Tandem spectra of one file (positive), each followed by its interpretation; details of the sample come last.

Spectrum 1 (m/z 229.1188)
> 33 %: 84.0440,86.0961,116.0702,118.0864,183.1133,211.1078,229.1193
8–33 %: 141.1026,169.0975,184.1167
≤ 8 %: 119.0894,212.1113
Level 3: C10H16N2O4 | [M+H]+ | Pyroglutamylvaline or isomer | CC(C)C(NC(=O)C1CCC(=O)N1)C(=O)O. Retention time: 59 s.
Assigned peaks: 229.1193 precursor | 211.1078 C10H15N2O3+ (H2O lost) | 183.1133 C9H15N2O2+ (CH2O2 lost) | 118.0864 C5H12NO2+ | 116.0702 C5H10NO2+ | 86.0961 C5H12N+ | 84.0440 C4H6NO+

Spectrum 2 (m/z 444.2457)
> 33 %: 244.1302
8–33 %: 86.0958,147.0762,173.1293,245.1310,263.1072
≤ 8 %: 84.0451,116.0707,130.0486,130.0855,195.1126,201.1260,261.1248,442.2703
Ion C19H34N5O7+, likely [M+H]+ of C19H33N5O7; structure open. Retention time: 84 s.
Assigned peaks: 244.1302 C10H18N3O4+ | 195.1126 C10H15N2O2+ | 173.1293 C8H17N2O2+ | 147.0762 C5H11N2O3+ | 130.0855 C6H12NO2+ | 116.0707 C5H10NO2+ | 86.0958 C5H12N+ | 84.0451 C4H6NO+
Possible structures for C19H33N5O7 [M+H]+ (probability): 7% CCC(C)C(NC(=O)C(N)CO)C(=O)N1CCCC1C(=O)NC(CCC(N)=O)C(=O)O (in silico) | 6% CC(C)CC(NC(=O)C(N)CO)C(=O)N1CCCC1C(=O)NC(CCC(N)=O)C(=O)O (in silico) | 87% none of these

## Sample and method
Source: Escherichia coli
Mass spectrometer: maXis 4G
Preparation in this study: Direct injection of untreated culture supernatant (no SPE) on a maXis 4G QTOF mass spectrometer.
Study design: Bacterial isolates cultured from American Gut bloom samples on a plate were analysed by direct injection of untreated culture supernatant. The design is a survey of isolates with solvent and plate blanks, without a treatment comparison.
This injection: extract: untreated, no SPE; setting: American Gut bloom isolates; material: culture supernatant; method: direct injection, maXis 4G
Project: AMG Bloom Attack untreated supernatant
